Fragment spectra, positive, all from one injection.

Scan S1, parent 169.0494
(55.055 308)
(57.971 291)
(67.055 380)
(81.070 510) C6H9+ (C2O4 lost)
(95.085 707)
(105.070 530)
(109.028 3137) C6H5O2+ (C2H4O2 lost)
(109.064 1245)
(111.044 1433) C6H7O2+ (C2H2O2 lost)
(123.080 2214)
(126.031 1927) C6H6O3+•
(133.065 464)
(141.054 10000) C7H9O3+ (CO lost)
(151.075 906)
(151.820 372)
(156.886 429)
(158.040 413)
(169.050 5615) precursor
Best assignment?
Ion C8H9O4+, likely [M+H]+ of C8H8O4; structure open. RT = 1.3 min.
Structure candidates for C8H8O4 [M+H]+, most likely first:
- 2,6-Dimethoxyquinone, COC1=CC(=O)C=C(OC)C1=O (0.18)
- 2,5-Dimethoxy-1,4-benzoquinone, COC1=CC(=O)C(OC)=CC1=O (0.14)
- 4,5-dimethoxycyclohexa-3,5-diene-1,2-dione, COC1=CC(=O)C(=O)C=C1OC (0.05)
- 3,5-dimethoxycyclohexa-3,5-diene-1,2-dione, COC1=CC(=O)C(=O)C(OC)=C1 (0.04)
- not listed (0.59)

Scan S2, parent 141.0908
(55.018 1278) C3H3O+ (C5H10O lost)
(55.055 882) C4H7+ (C4H6O2 lost)
(56.943 904)
(56.965 718)
(57.034 1157) C3H5O+ (C5H8O lost)
(67.055 1953) C5H7+ (C3H6O2 lost)
(71.050 815) C4H7O+ (C4H6O lost)
(72.937 3491)
(79.054 836) C6H7+ (C2H6O2 lost)
(81.070 8940) C6H9+ (C2H4O2 lost)
(85.028 6157) C4H5O2+ (C4H8 lost)
(90.948 1655)
(95.049 1554) C6H7O+ (C2H6O lost)
(95.085 10000) C7H11+ (CH2O2 lost)
(97.065 7617) C6H9O+ (C2H4O lost)
(97.915 562)
(99.081 1019) C6H11O+ (C2H2O lost)
(105.070 654) C8H9+ (2 H2O lost)
(108.958 651)
(111.008 601)
(113.964 6509)
(116.966 956)
(117.966 2179)
(118.962 681)
(123.080 4272) C8H11O+ (H2O lost)
(126.031 640)
(131.974 2651)
(141.091 2542) precursor
Identity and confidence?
Composition C8H13O2+; not identified further. RT = 1.4 min

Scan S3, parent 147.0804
(91.054 2637) C7H7+ (C3H4O lost)
(97.008 470)
(105.070 596) C8H9+ (C2H2O lost)
(115.877 309)
(117.070 977) C9H9+ (CH2O lost)
(119.049 1252) C8H7O+ (C2H4 lost)
(119.085 10000) C9H11+ (CO lost)
(123.965 1147)
(124.015 4297)
(129.070 870) C10H9+ (H2O lost)
(130.007 584)
(142.026 326)
(147.080 8369) precursor
Which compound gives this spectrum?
Composition C10H11O+; not identified further. RT = 1.4 min

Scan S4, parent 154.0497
(51.940 140)
(52.949 127)
(72.937 576)
(90.948 369)
(112.039 3660) C5H6NO2+ (C2H2O lost)
(113.964 1225)
(126.092 281)
(130.967 216)
(131.974 453)
(140.034 10000) C6H6NO3+ (CH2 lost)
(148.977 198)
(154.050 715) precursor
What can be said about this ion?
Ion C7H8NO3+, likely [M+H]+ of C7H7NO3; structure open. RT = 1.4 min

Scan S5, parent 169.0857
(65.039 181)
(68.997 159)
(81.034 651) C5H5O+ (C4H8O2 lost)
(81.070 190)
(83.049 139)
(90.121 140)
(97.065 149)
(109.028 3235) C6H5O2+ (C3H8O lost)
(109.065 691) C7H9O+ (C2H4O2 lost)
(111.007 487) C5H3O3+ (C4H10 lost)
(111.044 981) C6H7O2+ (C3H6O lost)
(123.080 548) C8H11O+ (CH2O2 lost)
(125.060 389)
(126.031 2284) C6H6O3+•
(127.038 203)
(141.054 10000) C7H9O3+ (C2H4 lost)
(151.075 302)
(159.184 147)
(165.930 155)
(169.086 453) precursor
What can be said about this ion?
Ion C9H13O3+, likely [M+H]+ of C9H12O3; structure open. RT = 1.5 min

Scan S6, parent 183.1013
(55.055 180)
(67.055 124)
(71.049 1235) C4H7O+
(81.070 482)
(83.049 181)
(85.065 209)
(93.070 540)
(95.049 400)
(95.085 988)
(97.065 723)
(99.044 10000) C5H7O2+ (C5H8O lost)
(101.060 148)
(105.070 180)
(109.065 316)
(109.101 289) C8H13+ (C2H2O3 lost)
(119.085 505)
(123.080 2024) C8H11O+ (C2H4O2 lost)
(125.060 1671) C7H9O2+ (C3H6O lost)
(127.075 1796)
(133.028 559)
(137.059 156)
(137.096 1383) C9H13O+ (CH2O2 lost)
(141.091 803) C8H13O2+ (C2H2O lost)
(147.080 556)
(155.107 2080) C9H15O2+ (CO lost)
(165.054 136)
(165.091 1954) C10H13O2+ (H2O lost)
(183.101 5034) precursor
Identity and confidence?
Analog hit: 4-Hydroxy-6-methyl-2-pyrone | Cc1cc(O)cc(=O)o1 | [M+H]+ | delta +56.0626 | +C4H8. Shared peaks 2, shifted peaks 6. So [M+H]+ of C10H14O3. The link is tentative. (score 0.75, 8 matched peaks). RT = 1.5 min

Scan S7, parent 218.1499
(60.056 383)
(71.086 545) C5H11+
(84.056 1486) C3H6N3+
(87.026 699)
(95.085 2223) C7H11+
(100.050 10000) C3H6N3O+
(112.112 802) C7H14N+
(115.058 699)
(129.073 1445)
(155.118 493) C8H15N2O+ (CH5NO2 lost)
(158.117 623) C8H16NO2+ (CH4N2O lost)
(172.863 594)
(182.128 870) C9H16N3O+ (2 H2O lost)
(194.944 676)
(200.139 3071) C9H18N3O2+ (H2O lost)
(218.150 2427) precursor
Identity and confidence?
Tentative composition C9H20N3O3+. RT = 1.5 min

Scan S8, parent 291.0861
(95.049 249) C6H7O+
(119.049 271) C8H7O+
(123.044 5620) C7H7O2+
(128.070 532)
(137.059 100) C8H9O2+
(139.039 10000) C7H7O3+
(147.044 1904) C9H7O2+
(151.039 340) C8H7O3+
(161.059 499) C10H9O2+
(163.038 103) C9H7O3+
(165.054 1777) C9H9O3+
(169.049 168) C8H9O4+
(179.070 275) C10H11O3+
(181.049 117) C9H9O4+
(189.055 216) C11H9O3+
(207.065 1062) C11H11O4+ (C4H4O2 lost)
(249.074 157)
(273.075 161) C15H13O5+ (H2O lost)
(291.086 421) precursor
Which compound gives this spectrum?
Neutral formula C15H14O6 ([M+H]+); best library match epicatechin, SMILES c12cc(O)cc(O)c1CC(O)C(c1ccc(O)c(O)c1)O2. Could also be 3`,4,4`,5,7-Pentahydroxyflavan (Oc1cc(O)c2c(c1)OC(c1ccc(O)c(O)c1)CC2O). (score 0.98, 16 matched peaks). RT = 1.5 min

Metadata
Source given for the study: environmental samples
Mass spectrometer: Q Exactive
Run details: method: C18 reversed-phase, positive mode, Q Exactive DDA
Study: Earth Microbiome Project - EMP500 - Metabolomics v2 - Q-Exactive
